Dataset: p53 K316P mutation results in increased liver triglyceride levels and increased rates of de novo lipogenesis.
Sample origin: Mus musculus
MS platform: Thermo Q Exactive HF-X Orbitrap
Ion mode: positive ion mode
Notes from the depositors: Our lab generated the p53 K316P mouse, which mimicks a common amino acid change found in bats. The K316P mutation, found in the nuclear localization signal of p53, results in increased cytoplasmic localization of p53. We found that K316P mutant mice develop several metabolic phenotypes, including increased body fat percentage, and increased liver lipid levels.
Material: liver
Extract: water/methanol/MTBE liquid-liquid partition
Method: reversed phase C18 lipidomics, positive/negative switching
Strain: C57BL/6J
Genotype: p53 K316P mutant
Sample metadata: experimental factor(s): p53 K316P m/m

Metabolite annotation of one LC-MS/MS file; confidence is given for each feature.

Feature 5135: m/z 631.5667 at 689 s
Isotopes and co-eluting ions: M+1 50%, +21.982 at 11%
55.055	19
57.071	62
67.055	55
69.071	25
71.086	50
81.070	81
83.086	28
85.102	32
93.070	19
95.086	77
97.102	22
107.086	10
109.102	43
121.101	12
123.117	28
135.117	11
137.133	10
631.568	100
Ion formula probably C41H75O4+.
Fragment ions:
- 55.055: C4H7+
- 57.071: C4H9+
- 67.055: C5H7+
- 69.071: C5H9+
- 71.086: C5H11+
- 81.070: C6H9+
- 83.086: C6H11+
- 85.102: C6H13+
- 93.070: C7H9+
- 95.086: C7H11+
- 97.102: C7H13+
- 107.086: C8H11+
- 109.102: C8H13+
- 121.101: C9H13+
- 123.117: C9H15+
- 135.117: C10H15+
- 137.133: C10H17+
- 631.568: C41H75O4+ precursor

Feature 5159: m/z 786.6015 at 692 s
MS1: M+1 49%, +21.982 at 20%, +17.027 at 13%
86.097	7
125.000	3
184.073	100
Lipid: PC 36:2 (C44H84NO8P, [M+H]+).
Fragment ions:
- 86.097: C5H12N+
- 184.073: C5H15NO4P+

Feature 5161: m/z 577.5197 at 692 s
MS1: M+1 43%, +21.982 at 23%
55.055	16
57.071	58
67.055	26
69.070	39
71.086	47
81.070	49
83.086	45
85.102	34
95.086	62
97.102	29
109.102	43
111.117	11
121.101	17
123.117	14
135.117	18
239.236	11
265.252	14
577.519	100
Ion formula probably C37H69O4+.
Fragment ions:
- 55.055: C4H7+
- 57.071: C4H9+
- 67.055: C5H7+
- 69.070: C5H9+
- 71.086: C5H11+
- 81.070: C6H9+
- 83.086: C6H11+
- 85.102: C6H13+
- 95.086: C7H11+
- 97.102: C7H13+
- 109.102: C8H13+
- 111.117: C8H15+
- 121.101: C9H13+
- 123.117: C9H15+
- 135.117: C10H15+
- 577.519: C37H69O4+ precursor

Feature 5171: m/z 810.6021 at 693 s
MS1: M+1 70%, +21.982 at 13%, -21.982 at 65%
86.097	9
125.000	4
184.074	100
C46H85NO8P+; most likely C46H84NO8P as [M+H]+. No structure assigned. Class: Glycerophospholipids. Estimated probability 0.93.
Fragment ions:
- 86.097: C5H12N+
- 184.074: C5H15NO4P+

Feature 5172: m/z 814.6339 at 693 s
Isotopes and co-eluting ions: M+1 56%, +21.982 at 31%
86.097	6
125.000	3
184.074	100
phosphatidylcholine; PC 38:2; C46H88NO8P; [M+H]+.
Fragment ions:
- 86.097: C5H12N+
- 184.074: C5H15NO4P+

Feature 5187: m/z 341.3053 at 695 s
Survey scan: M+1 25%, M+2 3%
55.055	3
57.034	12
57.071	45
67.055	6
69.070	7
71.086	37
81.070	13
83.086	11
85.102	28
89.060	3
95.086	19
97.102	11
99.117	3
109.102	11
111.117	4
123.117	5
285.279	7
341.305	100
Ion formula C21H41O3+; adduct and structure open. Class: Glycerolipids. Estimated probability 1.00.
Fragment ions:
- 55.055: C4H7+
- 57.034: C3H5O+
- 57.071: C4H9+
- 67.055: C5H7+
- 69.070: C5H9+
- 71.086: C5H11+
- 81.070: C6H9+
- 83.086: C6H11+
- 85.102: C6H13+
- 95.086: C7H11+
- 97.102: C7H13+
- 99.117: C7H15+
- 109.102: C8H13+
- 111.117: C8H15+
- 123.117: C9H15+
- 285.279: C18H37O2+ (loss of C3H4O)
- 341.305: C21H41O3+ precursor

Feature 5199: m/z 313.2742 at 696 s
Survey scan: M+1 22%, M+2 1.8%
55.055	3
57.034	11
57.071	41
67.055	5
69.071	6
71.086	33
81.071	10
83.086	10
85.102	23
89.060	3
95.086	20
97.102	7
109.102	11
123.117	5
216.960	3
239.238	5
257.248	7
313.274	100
Ion formula C19H37O3+; adduct and structure open. Class: Glycerolipids. Estimated probability 1.00.
Fragment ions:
- 55.055: C4H7+
- 57.034: C3H5O+
- 57.071: C4H9+
- 67.055: C5H7+
- 69.071: C5H9+
- 71.086: C5H11+
- 81.071: C6H9+
- 83.086: C6H11+
- 85.102: C6H13+
- 95.086: C7H11+
- 97.102: C7H13+
- 109.102: C8H13+
- 123.117: C9H15+
- 239.238: C16H31O+ (loss of C3H6O2)
- 257.248: C16H33O2+ (loss of C3H4O)
- 313.274: C19H37O3+ precursor

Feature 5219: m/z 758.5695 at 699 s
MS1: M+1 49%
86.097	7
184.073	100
[M+H]+ of PC 34:2, C42H80NO8P (rule-based lipid annotation). Only the total of carbons and double bonds is known.
Fragment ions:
- 86.097: C5H12N+
- 184.073: C5H15NO4P+

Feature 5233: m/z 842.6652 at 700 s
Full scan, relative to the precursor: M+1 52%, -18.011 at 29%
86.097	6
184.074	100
C48H93NO8P+; most likely C48H92NO8P as [M+H]+. No structure assigned. Class: Glycerophospholipids. Estimated probability 1.00.
Fragment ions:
- 86.097: C5H12N+
- 184.074: C5H15NO4P+

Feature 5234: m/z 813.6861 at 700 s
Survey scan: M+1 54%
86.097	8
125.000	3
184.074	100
sphingomyelin; SM 42:2;O2; C47H93N2O6P; [M+H]+.
Fragment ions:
- 86.097: C5H12N+
- 184.074: C5H15NO4P+

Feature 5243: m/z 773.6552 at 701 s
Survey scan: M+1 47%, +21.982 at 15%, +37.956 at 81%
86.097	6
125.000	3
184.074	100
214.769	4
Level 3: SM 39:1;O2 | C44H89N2O6P | [M+H]+.
Fragment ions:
- 86.097: C5H12N+
- 184.074: C5H15NO4P+

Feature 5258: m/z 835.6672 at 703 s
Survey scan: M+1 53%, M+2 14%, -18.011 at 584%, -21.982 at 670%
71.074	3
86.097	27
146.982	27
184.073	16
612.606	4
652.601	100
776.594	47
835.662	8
Lipid SM 42:2;O2 (C47H93N2O6P, [M+Na]+); chains and positions are not fixed. Estimated probability 0.96.
Fragment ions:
- 86.097: C5H12N+
- 146.982: C2H5NaO4P+
- 612.606: C40H79NNaO+
- 652.601: C42H79NNaO2+
- 776.594: C44H84NNaO6P+ (loss of C3H9N)
- 835.662: C47H93N2NaO6P+ precursor

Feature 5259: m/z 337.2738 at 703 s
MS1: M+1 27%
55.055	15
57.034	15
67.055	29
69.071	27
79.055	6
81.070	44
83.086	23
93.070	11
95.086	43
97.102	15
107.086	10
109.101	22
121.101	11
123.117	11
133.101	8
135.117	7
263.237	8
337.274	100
Ion formula C21H37O3+; adduct and structure open. Estimated probability 1.00.
Fragment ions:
- 55.055: C4H7+
- 57.034: C3H5O+
- 67.055: C5H7+
- 69.071: C5H9+
- 79.055: C6H7+
- 81.070: C6H9+
- 83.086: C6H11+
- 93.070: C7H9+
- 95.086: C7H11+
- 97.102: C7H13+
- 107.086: C8H11+
- 109.101: C8H13+
- 121.101: C9H13+
- 123.117: C9H15+
- 133.101: C10H13+
- 135.117: C10H15+
- 337.274: C21H37O3+ precursor

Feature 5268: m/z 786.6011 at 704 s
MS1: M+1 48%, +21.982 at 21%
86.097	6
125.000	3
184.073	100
[M+H]+ of PC 36:2, C44H84NO8P (rule-based lipid annotation).
Fragment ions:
- 86.097: C5H12N+
- 184.073: C5H15NO4P+

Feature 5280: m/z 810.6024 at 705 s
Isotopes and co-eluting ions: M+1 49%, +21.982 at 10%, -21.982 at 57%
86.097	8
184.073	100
PC 38:4, C46H84NO8P, [M+H]+; phosphatidylcholine by its class-specific fragments.
Fragment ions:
- 86.097: C5H12N+
- 184.073: C5H15NO4P+

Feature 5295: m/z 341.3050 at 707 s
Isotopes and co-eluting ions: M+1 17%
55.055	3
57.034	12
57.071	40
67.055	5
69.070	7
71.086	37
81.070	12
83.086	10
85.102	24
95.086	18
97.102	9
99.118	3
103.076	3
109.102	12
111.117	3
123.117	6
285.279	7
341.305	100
Lipid MG 18:0 (C21H42O4, [M+H-H2O]+); chains and positions are not fixed. Estimated probability 0.92.
Fragment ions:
- 55.055: C4H7+
- 57.034: C3H5O+
- 57.071: C4H9+
- 67.055: C5H7+
- 69.070: C5H9+
- 71.086: C5H11+
- 81.070: C6H9+
- 83.086: C6H11+
- 85.102: C6H13+
- 95.086: C7H11+
- 97.102: C7H13+
- 99.118: C7H15+
- 103.076: C5H11O2+
- 109.102: C8H13+
- 111.117: C8H15+
- 123.117: C9H15+
- 285.279: C18H37O2+ (loss of C3H4O)
- 341.305: C21H41O3+ precursor

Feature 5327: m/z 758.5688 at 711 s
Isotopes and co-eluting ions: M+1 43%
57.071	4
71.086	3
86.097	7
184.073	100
Fragments are those of a phosphatidylcholine. Mass fits PC 34:2, C42H80NO8P, as [M+H]+.
Fragment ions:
- 86.097: C5H12N+
- 184.073: C5H15NO4P+

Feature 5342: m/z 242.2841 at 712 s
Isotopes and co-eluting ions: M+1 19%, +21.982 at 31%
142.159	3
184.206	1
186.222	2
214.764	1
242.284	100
Best structure, with high confidence: Tetrabutylammonium, CCCC[N+](CCCC)(CCCC)CCCC (C16H36N, [M]+). Class: Organonitrogen compounds. Estimated probability 0.92.
Chance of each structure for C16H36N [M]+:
- 0.92 Tetrabutylammonium, CCCC[N+](CCCC)(CCCC)CCCC
- 0.08 none of these
Fragment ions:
- 142.159: C9H20N+
- 184.206: C12H26N+ (loss of C4H10)
- 186.222: C12H28N+ (loss of C4H8)
- 242.284: C16H36N+ precursor

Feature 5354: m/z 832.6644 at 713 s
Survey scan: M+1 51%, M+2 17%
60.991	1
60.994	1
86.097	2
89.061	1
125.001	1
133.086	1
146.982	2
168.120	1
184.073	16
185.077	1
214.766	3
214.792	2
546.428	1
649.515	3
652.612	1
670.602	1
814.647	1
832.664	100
No confident match or formula.

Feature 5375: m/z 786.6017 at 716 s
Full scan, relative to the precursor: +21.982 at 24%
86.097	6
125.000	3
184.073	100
PC 36:2, C44H84NO8P, [M+H]+; phosphatidylcholine by its class-specific fragments.
Fragment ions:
- 86.097: C5H12N+
- 184.073: C5H15NO4P+

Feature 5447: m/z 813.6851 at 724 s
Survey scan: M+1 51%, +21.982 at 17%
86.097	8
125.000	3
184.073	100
Lipid: SM 42:2;O2 (C47H93N2O6P, [M+H]+).
Fragment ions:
- 86.097: C5H12N+
- 184.073: C5H15NO4P+

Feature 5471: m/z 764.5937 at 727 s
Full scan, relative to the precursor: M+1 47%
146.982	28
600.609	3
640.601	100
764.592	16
No confident match or formula.

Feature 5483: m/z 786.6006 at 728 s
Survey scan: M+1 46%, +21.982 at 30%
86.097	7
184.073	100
[M+H]+ of PC 36:2, C44H84NO8P (rule-based lipid annotation).
Fragment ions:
- 86.097: C5H12N+
- 184.073: C5H15NO4P+

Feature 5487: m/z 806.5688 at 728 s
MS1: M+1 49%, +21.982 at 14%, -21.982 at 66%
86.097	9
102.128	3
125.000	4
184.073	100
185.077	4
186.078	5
Lipid: PC 38:6 (C46H80NO8P, [M+H]+).
Fragment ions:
- 86.097: C5H12N+
- 125.000: C2H6O4P+
- 184.073: C5H15NO4P+

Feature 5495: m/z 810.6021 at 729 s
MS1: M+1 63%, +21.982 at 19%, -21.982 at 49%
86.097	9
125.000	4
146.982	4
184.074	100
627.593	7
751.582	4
C46H85NO8P+; most likely C46H84NO8P as [M+H]+. No structure assigned. Class: Glycerophospholipids. Estimated probability 0.92.
Fragment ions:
- 86.097: C5H12N+
- 184.074: C5H15NO4P+
- 627.593: C39H79O5+

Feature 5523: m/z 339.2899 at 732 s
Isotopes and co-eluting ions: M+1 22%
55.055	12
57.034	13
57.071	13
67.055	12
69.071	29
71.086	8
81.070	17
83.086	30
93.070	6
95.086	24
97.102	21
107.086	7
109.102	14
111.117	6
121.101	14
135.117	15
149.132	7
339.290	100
Ion formula C21H39O3+; adduct and structure open. May be an in-source fragment. Estimated probability 1.00.
Fragment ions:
- 55.055: C4H7+
- 57.034: C3H5O+
- 57.071: C4H9+
- 67.055: C5H7+
- 69.071: C5H9+
- 71.086: C5H11+
- 81.070: C6H9+
- 83.086: C6H11+
- 93.070: C7H9+
- 95.086: C7H11+
- 97.102: C7H13+
- 107.086: C8H11+
- 109.102: C8H13+
- 111.117: C8H15+
- 121.101: C9H13+
- 135.117: C10H15+
- 149.132: C11H17+
- 339.290: C21H39O3+ precursor

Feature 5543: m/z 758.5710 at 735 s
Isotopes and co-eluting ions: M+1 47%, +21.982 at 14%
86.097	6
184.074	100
Lipid: PC 34:2 (C42H80NO8P, [M+H]+).
Fragment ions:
- 86.097: C5H12N+
- 184.074: C5H15NO4P+

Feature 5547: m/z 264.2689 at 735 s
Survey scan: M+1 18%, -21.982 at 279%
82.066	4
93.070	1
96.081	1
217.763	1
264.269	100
Ion formula C18H34N+; adduct and structure open. May be an in-source fragment. Estimated probability 0.99.
Fragment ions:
- 82.066: C5H8N+
- 93.070: C7H9+
- 96.081: C6H10N+
- 264.269: C18H34N+ precursor

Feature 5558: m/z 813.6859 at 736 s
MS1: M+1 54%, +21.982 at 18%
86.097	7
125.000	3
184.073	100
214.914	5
sphingomyelin; SM 42:2;O2; C47H93N2O6P; [M+H]+.
Fragment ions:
- 86.097: C5H12N+
- 184.073: C5H15NO4P+
